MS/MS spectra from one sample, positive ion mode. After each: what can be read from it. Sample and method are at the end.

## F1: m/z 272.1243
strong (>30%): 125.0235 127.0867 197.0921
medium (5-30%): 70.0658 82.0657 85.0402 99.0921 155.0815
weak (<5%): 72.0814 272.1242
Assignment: C11H18N3O5+; most likely C11H17N3O5 as [M+H]+. No structure assigned. RT = 435 s.
Peak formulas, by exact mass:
  272.1242 = C11H18N3O5+ (precursor)
  197.0921 = C9H13N2O3+
  155.0815 = C7H11N2O2+
  127.0867 = C6H11N2O+
  125.0235 = C6H5O3+
  99.0921 = C5H11N2+
  85.0402 = C3H5N2O+
  82.0657 = C5H8N+
  72.0814 = C4H10N+
  70.0658 = C4H8N+
Chance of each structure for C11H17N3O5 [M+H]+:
  CC(C)C1N=C(O)C(CC(=O)NCC(=O)O)N=C1O (in silico) (0.17)
  none of these (0.83)

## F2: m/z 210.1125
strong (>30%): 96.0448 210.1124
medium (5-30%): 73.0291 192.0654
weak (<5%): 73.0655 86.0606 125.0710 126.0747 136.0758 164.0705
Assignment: Ion formula C11H16NO3+; adduct and structure open. RT = 477 s.
Peak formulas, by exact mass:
  210.1124 = C11H16NO3+ (precursor)
  164.0705 = C9H10NO2+
  96.0448 = C5H6NO+
  73.0655 = C4H9O+
  73.0291 = C3H5O2+

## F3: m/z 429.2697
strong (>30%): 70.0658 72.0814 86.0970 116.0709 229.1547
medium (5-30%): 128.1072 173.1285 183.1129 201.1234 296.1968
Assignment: C20H37N4O6+; most likely C20H36N4O6 as [M+H]+. No structure assigned. RT = 478 s.
Peak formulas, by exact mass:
  296.1968 = C15H26N3O3+
  229.1547 = C11H21N2O3+
  201.1234 = C9H17N2O3+
  183.1129 = C9H15N2O2+
  173.1285 = C8H17N2O2+
  128.1072 = C7H14NO+
  116.0709 = C5H10NO2+
  86.0970 = C5H12N+
  72.0814 = C4H10N+
  70.0658 = C4H8N+

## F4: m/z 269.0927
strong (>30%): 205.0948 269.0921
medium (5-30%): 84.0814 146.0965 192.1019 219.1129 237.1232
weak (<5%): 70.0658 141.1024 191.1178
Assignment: C10H18N2NaO3S+; most likely C10H18N2O3S as [M+Na]+. No structure assigned. Another ion of the same compound would help confirm this. RT = 418 s.
Peak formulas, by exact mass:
  269.0921 = C10H18N2NaO3S+ (precursor)
  205.0948 = C9H14N2NaO2+
  146.0965 = C10H12N+
  141.1024 = C7H13N2O+
  84.0814 = C5H10N+
  70.0658 = C4H8N+

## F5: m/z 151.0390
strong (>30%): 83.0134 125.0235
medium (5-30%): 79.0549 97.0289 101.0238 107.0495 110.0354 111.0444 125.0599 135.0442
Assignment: Ion formula C8H7O3+; adduct and structure open. RT = 426 s.
Peak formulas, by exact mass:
  125.0235 = C6H5O3+
  107.0495 = C7H7O+
  101.0238 = C4H5O3+
  97.0289 = C5H5O2+
  83.0134 = C4H3O2+
  79.0549 = C6H7+

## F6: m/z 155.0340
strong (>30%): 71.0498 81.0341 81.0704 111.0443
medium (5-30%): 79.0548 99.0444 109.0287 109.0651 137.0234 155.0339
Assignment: Ion formula C7H7O4+; adduct and structure open. RT = 458 s.
Peak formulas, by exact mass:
  155.0339 = C7H7O4+ (precursor)
  137.0234 = C7H5O3+
  111.0443 = C6H7O2+
  109.0287 = C6H5O2+
  99.0444 = C5H7O2+
  81.0341 = C5H5O+
  71.0498 = C4H7O+

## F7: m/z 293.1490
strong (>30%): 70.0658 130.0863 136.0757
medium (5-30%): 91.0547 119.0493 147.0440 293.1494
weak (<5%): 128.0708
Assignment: C15H21N2O4+; most likely C15H20N2O4 as [M+H]+. No structure assigned. RT = 460 s.
Peak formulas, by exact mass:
  293.1494 = C15H21N2O4+ (precursor)
  147.0440 = C9H7O2+
  136.0757 = C8H10NO+
  130.0863 = C6H12NO2+
  119.0493 = C8H7O+
  91.0547 = C7H7+
  70.0658 = C4H8N+

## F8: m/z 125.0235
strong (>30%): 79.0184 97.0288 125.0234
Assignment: Ion formula C6H5O3+; adduct and structure open. May be an in-source fragment. RT = 443 s.
Peak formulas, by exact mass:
  125.0234 = C6H5O3+ (precursor)
  97.0288 = C5H5O2+
  79.0184 = C5H3O+

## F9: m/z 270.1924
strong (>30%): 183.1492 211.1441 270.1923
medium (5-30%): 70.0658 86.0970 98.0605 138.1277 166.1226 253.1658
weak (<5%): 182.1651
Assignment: C12H24N5O2+; most likely C12H23N5O2 as [M+H]+. No structure assigned. RT = 433 s.
Peak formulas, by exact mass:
  270.1923 = C12H24N5O2+ (precursor)
  253.1658 = C12H21N4O2+
  211.1441 = C11H19N2O2+
  183.1492 = C10H19N2O+
  182.1651 = C10H20N3+
  166.1226 = C10H16NO+
  138.1277 = C9H16N+
  98.0605 = C5H8NO+
  86.0970 = C5H12N+
  70.0658 = C4H8N+
Chance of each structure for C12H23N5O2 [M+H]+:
  cyclo(L-Leu-Arg), CC(C)CC1NC(=O)C(CCCNC(=N)N)NC1=O (0.44)
  CCC(C)C1NC(=O)C(CCCNC(=N)N)NC1=O (in silico) (0.07)
  none of these (0.49)

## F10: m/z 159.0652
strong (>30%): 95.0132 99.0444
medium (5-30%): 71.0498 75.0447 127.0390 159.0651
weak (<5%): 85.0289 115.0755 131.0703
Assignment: Ion formula C7H11O4+; adduct and structure open. RT = 476 s.
Peak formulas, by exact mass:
  159.0651 = C7H11O4+ (precursor)
  127.0390 = C6H7O3+
  99.0444 = C5H7O2+
  95.0132 = C5H3O2+
  75.0447 = C3H7O2+
  71.0498 = C4H7O+

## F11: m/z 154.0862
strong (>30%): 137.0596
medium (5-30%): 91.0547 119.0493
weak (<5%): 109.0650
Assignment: Ion formula C8H12NO2+; adduct and structure open. RT = 473 s.
Peak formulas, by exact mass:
  137.0596 = C8H9O2+
  119.0493 = C8H7O+
  91.0547 = C7H7+

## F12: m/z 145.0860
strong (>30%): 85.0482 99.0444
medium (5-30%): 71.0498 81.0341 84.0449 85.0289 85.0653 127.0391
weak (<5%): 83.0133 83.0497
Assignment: C7H13O3+; most likely C7H12O3 as [M+H]+. No structure assigned. RT = 400 s.
Peak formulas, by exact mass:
  99.0444 = C5H7O2+
  85.0653 = C5H9O+
  85.0289 = C4H5O2+
  81.0341 = C5H5O+
  71.0498 = C4H7O+
Chance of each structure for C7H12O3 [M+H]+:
  Ethyl levulinate, CCOC(=O)CCC(C)=O (0.26)
  none of these (0.74)

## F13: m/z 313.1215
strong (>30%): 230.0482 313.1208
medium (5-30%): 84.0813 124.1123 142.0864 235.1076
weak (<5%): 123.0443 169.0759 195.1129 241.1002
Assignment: Formula only (level 4): C14H20N2O4S, [M+H]+. RT = 469 s.
Peak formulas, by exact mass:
  313.1208 = C14H21N2O4S+ (precursor)
  241.1002 = C11H17N2O2S+
  235.1076 = C12H15N2O3+
  230.0482 = C9H12NO4S+
  195.1129 = C10H15N2O2+
  169.0759 = C11H9N2+
  142.0864 = C7H12NO2+
  124.1123 = C8H14N+
  123.0443 = C7H7O2+
  84.0813 = C5H10N+

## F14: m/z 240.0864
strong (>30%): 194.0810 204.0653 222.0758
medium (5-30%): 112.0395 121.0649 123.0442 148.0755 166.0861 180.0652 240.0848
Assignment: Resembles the [M+H]+ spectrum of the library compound (CC(O)CNc1c(O)cccc1C(=O)O, m/z 212.0917); the precursor differs by +CO. Formula C11H13NO5, [M+H]+. The link is tentative. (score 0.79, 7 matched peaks). RT = 481 s.
Peak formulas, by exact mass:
  240.0848 = C11H14NO5+ (precursor)
  222.0758 = C11H12NO4+
  204.0653 = C11H10NO3+
  194.0810 = C10H12NO3+
  166.0861 = C9H12NO2+
  148.0755 = C9H10NO+

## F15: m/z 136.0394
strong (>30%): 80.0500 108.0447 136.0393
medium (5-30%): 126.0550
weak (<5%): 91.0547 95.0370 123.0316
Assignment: C7H7NO3, seen as [M+H-H2O]+; assigned to 5-Aminosalicylic acid, Nc1ccc(O)c(C(=O)O)c1. RT = 413 s.
Peak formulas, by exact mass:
  136.0393 = C7H6NO2+ (precursor)
  108.0447 = C6H6NO+
  80.0500 = C5H6N+
Chance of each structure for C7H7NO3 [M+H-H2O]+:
  5-Aminosalicylic acid, Nc1ccc(O)c(C(=O)O)c1 (1.00)
  none of these (0.00)

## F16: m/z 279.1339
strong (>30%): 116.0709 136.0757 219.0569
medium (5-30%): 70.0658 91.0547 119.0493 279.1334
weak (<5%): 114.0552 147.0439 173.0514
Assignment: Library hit: tyrosyl-proline; C14H18N2O4; [M+H]+; C(=O)(O)C1CCCN1C(=O)C(N)Cc1ccc(O)cc1. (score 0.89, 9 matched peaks). RT = 420 s.
Peak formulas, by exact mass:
  279.1334 = C14H19N2O4+ (precursor)
  147.0439 = C9H7O2+
  136.0757 = C8H10NO+ tyrosine immonium
  119.0493 = C8H7O+
  116.0709 = C5H10NO2+ (*N1CCCC1C(=O)O)
  114.0552 = C5H8NO2+ (*N1CCCC1C(=O)O)
  91.0547 = C7H7+ benzyl/tropylium
  70.0658 = C4H8N+ pyrrolinium (proline/pyrrolidine immonium)

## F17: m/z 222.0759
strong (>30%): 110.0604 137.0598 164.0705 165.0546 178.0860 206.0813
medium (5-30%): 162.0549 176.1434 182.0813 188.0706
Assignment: Ion formula C11H12NO4+; adduct and structure open. RT = 482 s.
Peak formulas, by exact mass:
  178.0860 = C10H12NO2+
  165.0546 = C9H9O3+
  164.0705 = C9H10NO2+
  162.0549 = C9H8NO2+
  137.0598 = C8H9O2+
  110.0604 = C6H8NO+

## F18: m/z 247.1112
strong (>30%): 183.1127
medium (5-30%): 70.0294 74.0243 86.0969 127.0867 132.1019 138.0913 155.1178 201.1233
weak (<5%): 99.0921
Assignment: Ion formula C10H19N2O3S+; adduct and structure open. Class: Carboxylic acids and derivatives. RT = 419 s.
Peak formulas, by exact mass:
  201.1233 = C9H17N2O3+
  183.1127 = C9H15N2O2+
  155.1178 = C8H15N2O+
  138.0913 = C8H12NO+
  132.1019 = C6H14NO2+
  127.0867 = C6H11N2O+
  99.0921 = C5H11N2+
  86.0969 = C5H12N+
  74.0243 = C2H4NO2+
  70.0294 = C3H4NO+

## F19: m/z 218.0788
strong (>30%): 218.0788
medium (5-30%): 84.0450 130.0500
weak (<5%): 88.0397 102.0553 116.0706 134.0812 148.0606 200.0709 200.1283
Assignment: Ion formula C10H13NNaO3+; adduct and structure open. Another ion of the same compound would help confirm this. RT = 474 s.
Peak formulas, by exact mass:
  218.0788 = C10H13NNaO3+ (precursor)
  130.0500 = C5H8NO3+
  116.0706 = C5H10NO2+
  102.0553 = C4H8NO2+
  88.0397 = C3H6NO2+
  84.0450 = C4H6NO+

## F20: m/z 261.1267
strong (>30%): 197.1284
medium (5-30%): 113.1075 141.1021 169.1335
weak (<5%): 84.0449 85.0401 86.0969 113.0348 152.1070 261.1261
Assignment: C11H21N2O3S+; most likely C11H20N2O3S as [M+H]+. No structure assigned. Class: Carboxylic acids and derivatives. RT = 477 s.
Peak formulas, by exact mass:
  261.1261 = C11H21N2O3S+ (precursor)
  197.1284 = C10H17N2O2+
  169.1335 = C9H17N2O+
  141.1021 = C7H13N2O+
  113.1075 = C6H13N2+
  86.0969 = C5H12N+
  84.0449 = C4H6NO+

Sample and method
Study organism: Streptomyces
Acquired on: Q Exactive
Extract: methanol
Genotype: wild type
Dataset: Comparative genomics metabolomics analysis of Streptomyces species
